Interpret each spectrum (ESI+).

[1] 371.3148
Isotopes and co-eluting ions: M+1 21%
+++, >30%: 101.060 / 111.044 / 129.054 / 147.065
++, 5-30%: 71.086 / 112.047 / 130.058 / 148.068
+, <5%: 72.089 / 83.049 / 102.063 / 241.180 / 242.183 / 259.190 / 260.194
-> [M+H]+, C22H42O4, CCCCC(CC)COC(=O)CCCCC(=O)OCC(CC)CCCC, Di(2-ethylhexyl) adipate [level 2]. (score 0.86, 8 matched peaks). It comes off at 1459 s. CE 25.
Assigned peaks: 259.190 C14H27O4+ (piece *OC(=O)CCCCC(=O)OCC(CC)CCCC); 241.180 C14H25O3+ (piece *C(=O)CCCCC(=O)OCC(CC)CCCC); 147.065 C6H11O4+; 129.054 C6H9O3+; 111.044 C6H7O2+; 101.060 C5H9O2+; 83.049 C5H7O+; 71.086 C5H11+

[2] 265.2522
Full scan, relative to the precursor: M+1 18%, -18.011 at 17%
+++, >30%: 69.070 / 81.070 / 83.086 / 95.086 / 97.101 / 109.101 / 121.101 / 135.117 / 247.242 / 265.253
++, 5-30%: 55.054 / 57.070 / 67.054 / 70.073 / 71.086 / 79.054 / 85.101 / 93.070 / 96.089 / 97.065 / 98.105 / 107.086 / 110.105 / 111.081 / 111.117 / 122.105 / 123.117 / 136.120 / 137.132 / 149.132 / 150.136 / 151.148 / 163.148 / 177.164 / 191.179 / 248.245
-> The ion is C18H33O+. Class: Fatty Acyls. (p = 1.00). It comes off at 1491 s. CE 25.
Assigned peaks: 265.253 C18H33O+ (precursor); 247.242 C18H31+ loss of H2O; 191.179 C14H23+ loss of C4H10O; 177.164 C13H21+ loss of C5H12O; 163.148 C12H19+; 151.148 C11H19+; 149.132 C11H17+; 137.132 C10H17+; 135.117 C10H15+; 123.117 C9H15+; 121.101 C9H13+; 111.117 C8H15+; 111.081 C7H11O+; 109.101 C8H13+; 107.086 C8H11+; 97.101 C7H13+; 97.065 C6H9O+; 95.086 C7H11+; 93.070 C7H9+; 85.101 C6H13+; 83.086 C6H11+; 81.070 C6H9+; 79.054 C6H7+; 71.086 C5H11+; 69.070 C5H9+; 67.054 C5H7+; 57.070 C4H9+; 55.054 C4H7+

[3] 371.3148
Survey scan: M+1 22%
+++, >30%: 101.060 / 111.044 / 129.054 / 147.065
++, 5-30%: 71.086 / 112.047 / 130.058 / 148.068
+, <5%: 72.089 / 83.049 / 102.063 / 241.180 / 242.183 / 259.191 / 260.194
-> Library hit: Di(2-ethylhexyl) adipate; C22H42O4; [M+H]+; CCCCC(CC)COC(=O)CCCCC(=O)OCC(CC)CCCC. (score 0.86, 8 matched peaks). It comes off at 1431 s. CE 25.
Assigned peaks: 259.191 C14H27O4+ (piece *OC(=O)CCCCC(=O)OCC(CC)CCCC); 241.180 C14H25O3+ (piece *C(=O)CCCCC(=O)OCC(CC)CCCC); 147.065 C6H11O4+; 129.054 C6H9O3+; 111.044 C6H7O2+; 101.060 C5H9O2+; 83.049 C5H7O+; 71.086 C5H11+

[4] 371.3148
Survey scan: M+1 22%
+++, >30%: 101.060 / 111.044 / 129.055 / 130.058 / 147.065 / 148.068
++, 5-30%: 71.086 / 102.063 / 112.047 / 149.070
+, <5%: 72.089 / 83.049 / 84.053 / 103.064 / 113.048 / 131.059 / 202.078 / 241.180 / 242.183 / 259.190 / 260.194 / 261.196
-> [M+H]+ of C22H42O4. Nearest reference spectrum Di(2-ethylhexyl) adipate, CCCCC(CC)COC(=O)CCCCC(=O)OCC(CC)CCCC; the fit is partial, so an isomer is as likely. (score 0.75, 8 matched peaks). It comes off at 1432 s. CE 25.
Assigned peaks: 259.190 C14H27O4+; 241.180 C14H25O3+; 147.065 C6H11O4+; 129.055 C6H9O3+; 111.044 C6H7O2+; 101.060 C5H9O2+; 83.049 C5H7O+; 71.086 C5H11+

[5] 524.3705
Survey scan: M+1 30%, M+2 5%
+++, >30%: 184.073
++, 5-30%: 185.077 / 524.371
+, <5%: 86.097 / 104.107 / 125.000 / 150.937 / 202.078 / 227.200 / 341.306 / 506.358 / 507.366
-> The ion is C26H55NO7P+. Class: Glycerophospholipids. (p = 1.00). It comes off at 1447 s. CE 25.
Assigned peaks: 524.371 C26H55NO7P+ (precursor); 184.073 C5H15NO4P+

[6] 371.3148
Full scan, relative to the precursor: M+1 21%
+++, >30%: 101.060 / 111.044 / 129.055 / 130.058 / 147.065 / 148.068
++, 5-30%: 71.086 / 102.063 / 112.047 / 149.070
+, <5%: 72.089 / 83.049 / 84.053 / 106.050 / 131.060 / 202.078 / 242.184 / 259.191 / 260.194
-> Level 3: C22H42O4 | [M+H]+ | Di(2-ethylhexyl) adipate or isomer | CCCCC(CC)COC(=O)CCCCC(=O)OCC(CC)CCCC. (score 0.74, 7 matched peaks). It comes off at 1441 s. CE 25.
Assigned peaks: 259.191 C14H27O4+; 147.065 C6H11O4+; 129.055 C6H9O3+; 111.044 C6H7O2+; 101.060 C5H9O2+; 83.049 C5H7O+; 71.086 C5H11+

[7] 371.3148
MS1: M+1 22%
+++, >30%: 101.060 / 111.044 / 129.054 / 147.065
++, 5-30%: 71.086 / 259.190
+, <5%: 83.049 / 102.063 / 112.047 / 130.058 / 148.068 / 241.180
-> [M+H]+, C22H42O4, CCCCC(CC)COC(=O)CCCCC(=O)OCC(CC)CCCC, Di(2-ethylhexyl) adipate [level 2]. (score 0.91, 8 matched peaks). It comes off at 1449 s. CE 25.
Assigned peaks: 259.190 C14H27O4+ (piece *OC(=O)CCCCC(=O)OCC(CC)CCCC); 241.180 C14H25O3+ (piece *C(=O)CCCCC(=O)OCC(CC)CCCC); 147.065 C6H11O4+; 129.054 C6H9O3+; 111.044 C6H7O2+; 101.060 C5H9O2+; 83.049 C5H7O+; 71.086 C5H11+

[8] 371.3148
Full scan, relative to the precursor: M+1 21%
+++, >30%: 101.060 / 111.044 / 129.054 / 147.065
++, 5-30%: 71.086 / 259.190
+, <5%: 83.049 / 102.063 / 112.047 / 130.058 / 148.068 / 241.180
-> Level 2: Di(2-ethylhexyl) adipate | C22H42O4 | [M+H]+ | CCCCC(CC)COC(=O)CCCCC(=O)OCC(CC)CCCC. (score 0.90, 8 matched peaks). It comes off at 1459 s. CE 25.
Assigned peaks: 259.190 C14H27O4+ (piece *OC(=O)CCCCC(=O)OCC(CC)CCCC); 241.180 C14H25O3+ (piece *C(=O)CCCCC(=O)OCC(CC)CCCC); 147.065 C6H11O4+; 129.054 C6H9O3+; 111.044 C6H7O2+; 101.060 C5H9O2+; 83.049 C5H7O+; 71.086 C5H11+

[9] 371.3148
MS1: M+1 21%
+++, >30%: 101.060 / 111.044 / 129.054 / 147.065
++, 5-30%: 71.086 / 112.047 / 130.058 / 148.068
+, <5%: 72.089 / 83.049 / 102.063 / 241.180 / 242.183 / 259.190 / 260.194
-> C22H42O4, seen as [M+H]+. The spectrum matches Di(2-ethylhexyl) adipate, CCCCC(CC)COC(=O)CCCCC(=O)OCC(CC)CCCC (MSI level 2). (Fatty Acyls). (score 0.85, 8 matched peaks). It comes off at 1479 s. CE 25.
Assigned peaks: 259.190 C14H27O4+ (piece *OC(=O)CCCCC(=O)OCC(CC)CCCC); 241.180 C14H25O3+ (piece *C(=O)CCCCC(=O)OCC(CC)CCCC); 147.065 C6H11O4+; 129.054 C6H9O3+; 111.044 C6H7O2+; 101.060 C5H9O2+; 83.049 C5H7O+; 71.086 C5H11+

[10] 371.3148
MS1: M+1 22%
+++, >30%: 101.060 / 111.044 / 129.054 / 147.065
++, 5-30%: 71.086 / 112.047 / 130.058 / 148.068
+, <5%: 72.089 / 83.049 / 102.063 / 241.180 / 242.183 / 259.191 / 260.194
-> [M+H]+ of Di(2-ethylhexyl) adipate (C22H42O4); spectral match. CCCCC(CC)COC(=O)CCCCC(=O)OCC(CC)CCCC. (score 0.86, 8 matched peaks). It comes off at 1440 s. CE 25.
Assigned peaks: 259.191 C14H27O4+ (piece *OC(=O)CCCCC(=O)OCC(CC)CCCC); 241.180 C14H25O3+ (piece *C(=O)CCCCC(=O)OCC(CC)CCCC); 147.065 C6H11O4+; 129.054 C6H9O3+; 111.044 C6H7O2+; 101.060 C5H9O2+; 83.049 C5H7O+; 71.086 C5H11+

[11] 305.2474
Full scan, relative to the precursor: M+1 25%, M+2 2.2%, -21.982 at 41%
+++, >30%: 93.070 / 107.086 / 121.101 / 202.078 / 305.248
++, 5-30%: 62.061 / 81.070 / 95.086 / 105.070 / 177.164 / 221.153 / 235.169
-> The ion is C20H33O2+. (p = 0.99). It comes off at 1461 s. CE 25.
Assigned peaks: 305.248 C20H33O2+ (precursor); 235.169 C15H23O2+ loss of C5H10; 221.153 C14H21O2+ loss of C6H12; 177.164 C13H21+; 121.101 C9H13+; 107.086 C8H11+; 105.070 C8H9+; 95.086 C7H11+; 93.070 C7H9+; 81.070 C6H9+

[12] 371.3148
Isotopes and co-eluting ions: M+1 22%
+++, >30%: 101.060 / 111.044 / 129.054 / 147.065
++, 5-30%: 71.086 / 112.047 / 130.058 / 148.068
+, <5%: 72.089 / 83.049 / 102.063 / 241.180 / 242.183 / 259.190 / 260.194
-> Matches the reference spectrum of Di(2-ethylhexyl) adipate. Formula C22H42O4, ion [M+H]+, structure CCCCC(CC)COC(=O)CCCCC(=O)OCC(CC)CCCC. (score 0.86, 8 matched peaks). It comes off at 1450 s. CE 25.
Assigned peaks: 259.190 C14H27O4+ (piece *OC(=O)CCCCC(=O)OCC(CC)CCCC); 241.180 C14H25O3+ (piece *C(=O)CCCCC(=O)OCC(CC)CCCC); 147.065 C6H11O4+; 129.054 C6H9O3+; 111.044 C6H7O2+; 101.060 C5H9O2+; 83.049 C5H7O+; 71.086 C5H11+

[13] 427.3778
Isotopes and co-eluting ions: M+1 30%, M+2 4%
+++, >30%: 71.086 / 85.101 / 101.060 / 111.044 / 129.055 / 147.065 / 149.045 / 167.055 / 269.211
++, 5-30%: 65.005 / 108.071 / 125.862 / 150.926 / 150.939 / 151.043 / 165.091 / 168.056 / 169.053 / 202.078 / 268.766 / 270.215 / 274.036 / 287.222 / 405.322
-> Likely formula C26H50O4 ([M+H]+, ion C26H51O4+). Class: Fatty Acyls. (p = 0.99). It comes off at 1478 s. CE 25.
Assigned peaks: 287.222 C16H31O4+; 269.211 C16H29O3+; 165.091 C10H13O2+; 147.065 C6H11O4+; 129.055 C6H9O3+; 111.044 C6H7O2+; 101.060 C5H9O2+; 85.101 C6H13+; 71.086 C5H11+
Possible structures for C26H50O4 [M+H]+ (probability): bis(8-methylnonyl) hexanedioate, CC(C)CCCCCCCOC(=O)CCCCC(=O)OCCCCCCCC(C)C, p=0.13; didecyl hexanedioate, CCCCCCCCCCOC(=O)CCCCC(=O)OCCCCCCCCCC, p=0.05; CC(C)CCCC(C)CCOC(=O)CCCCC(=O)OCCC(C)CCCC(C)C (in silico), p=0.04; bis(5-methyl-2-propan-2-ylhexyl) hexanedioate, CC(C)CCC(COC(=O)CCCCC(=O)OCC(CCC(C)C)C(C)C)C(C)C, p=0.04; bis(2-ethyloctyl) hexanedioate, CCCCCCC(CC)COC(=O)CCCCC(=O)OCC(CC)CCCCCC, p=0.04; other, p=0.70

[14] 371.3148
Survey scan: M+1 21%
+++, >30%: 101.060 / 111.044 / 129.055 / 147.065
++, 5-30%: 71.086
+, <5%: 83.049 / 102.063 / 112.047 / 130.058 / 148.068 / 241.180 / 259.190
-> Di(2-ethylhexyl) adipate, C22H42O4, [M+H]+, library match (level 2). SMILES CCCCC(CC)COC(=O)CCCCC(=O)OCC(CC)CCCC. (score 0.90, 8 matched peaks). It comes off at 1468 s. CE 25.
Assigned peaks: 259.190 C14H27O4+ (piece *OC(=O)CCCCC(=O)OCC(CC)CCCC); 241.180 C14H25O3+ (piece *C(=O)CCCCC(=O)OCC(CC)CCCC); 147.065 C6H11O4+; 129.055 C6H9O3+; 111.044 C6H7O2+; 101.060 C5H9O2+; 83.049 C5H7O+; 71.086 C5H11+

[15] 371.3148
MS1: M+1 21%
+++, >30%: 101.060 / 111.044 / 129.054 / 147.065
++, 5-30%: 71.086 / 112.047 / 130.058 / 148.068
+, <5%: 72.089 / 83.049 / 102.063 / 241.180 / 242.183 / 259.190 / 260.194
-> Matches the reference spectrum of Di(2-ethylhexyl) adipate. Formula C22H42O4, ion [M+H]+, structure C(OC(=O)CCCCC(=O)OCC(CC)CCCC)C(CC)CCCC. Compound class: Lipids and lipid-like molecules / Fatty Acyls. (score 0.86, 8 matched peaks). It comes off at 1468 s. CE 25.
Assigned peaks: 259.190 C14H27O4+ (piece *OC(=O)CCCCC(=O)OCC(CC)CCCC); 241.180 C14H25O3+ (piece *C(=O)CCCCC(=O)OCC(CC)CCCC); 147.065 C6H11O4+; 129.054 C6H9O3+; 111.044 C6H7O2+; 101.060 C5H9O2+; 83.049 C5H7O+; 71.086 C5H11+

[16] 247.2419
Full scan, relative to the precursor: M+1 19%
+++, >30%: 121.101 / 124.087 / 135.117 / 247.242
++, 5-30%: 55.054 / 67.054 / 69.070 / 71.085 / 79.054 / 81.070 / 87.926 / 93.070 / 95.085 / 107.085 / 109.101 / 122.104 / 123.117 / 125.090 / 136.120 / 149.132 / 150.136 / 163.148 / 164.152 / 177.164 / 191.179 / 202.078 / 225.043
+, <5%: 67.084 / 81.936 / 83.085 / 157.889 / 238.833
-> The ion is C18H31+. (p = 1.00). It comes off at 1494 s. CE 25.
Assigned peaks: 247.242 C18H31+ (precursor); 191.179 C14H23+ loss of C4H8; 177.164 C13H21+ loss of C5H10; 163.148 C12H19+ loss of C6H12; 149.132 C11H17+ loss of C7H14; 135.117 C10H15+; 123.117 C9H15+; 121.101 C9H13+; 109.101 C8H13+; 107.085 C8H11+; 95.085 C7H11+; 93.070 C7H9+; 83.085 C6H11+; 81.070 C6H9+; 79.054 C6H7+; 71.085 C5H11+; 69.070 C5H9+; 67.054 C5H7+; 55.054 C4H7+

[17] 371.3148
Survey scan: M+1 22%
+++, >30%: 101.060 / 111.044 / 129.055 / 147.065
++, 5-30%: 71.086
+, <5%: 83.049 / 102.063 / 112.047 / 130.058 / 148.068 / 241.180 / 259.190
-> Putatively Di(2-ethylhexyl) adipate (C22H42O4, [M+H]+): CCCCC(CC)COC(=O)CCCCC(=O)OCC(CC)CCCC. Belongs to Lipids and lipid-like molecules > Fatty Acyls. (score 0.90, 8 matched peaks). It comes off at 1440 s. CE 25.
Assigned peaks: 259.190 C14H27O4+ (piece *OC(=O)CCCCC(=O)OCC(CC)CCCC); 241.180 C14H25O3+ (piece *C(=O)CCCCC(=O)OCC(CC)CCCC); 147.065 C6H11O4+; 129.055 C6H9O3+; 111.044 C6H7O2+; 101.060 C5H9O2+; 83.049 C5H7O+; 71.086 C5H11+

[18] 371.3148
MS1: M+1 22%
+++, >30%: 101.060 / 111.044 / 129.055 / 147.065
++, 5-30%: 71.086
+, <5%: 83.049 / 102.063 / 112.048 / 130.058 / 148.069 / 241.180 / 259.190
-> Putatively Di(2-ethylhexyl) adipate (C22H42O4, [M+H]+): CCCCC(CC)COC(=O)CCCCC(=O)OCC(CC)CCCC. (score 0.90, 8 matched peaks). It comes off at 1500 s. CE 25.
Assigned peaks: 259.190 C14H27O4+ (piece *OC(=O)CCCCC(=O)OCC(CC)CCCC); 241.180 C14H25O3+ (piece *C(=O)CCCCC(=O)OCC(CC)CCCC); 147.065 C6H11O4+; 129.055 C6H9O3+; 111.044 C6H7O2+; 101.060 C5H9O2+; 83.049 C5H7O+; 71.086 C5H11+

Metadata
Sample origin: Homo sapiens
Acquired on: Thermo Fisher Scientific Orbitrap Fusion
Clinical group: maternal vitamin D sufficient (25-D >45 ng/mL)
Extract: methanol
Material: infant stool
Run details: chromatography: Reversed phase; Phenomenex Luna C18 (100 mm x 1 mm, 3-micron, 100 angstrom Pore); vitamin d status: High
Dataset: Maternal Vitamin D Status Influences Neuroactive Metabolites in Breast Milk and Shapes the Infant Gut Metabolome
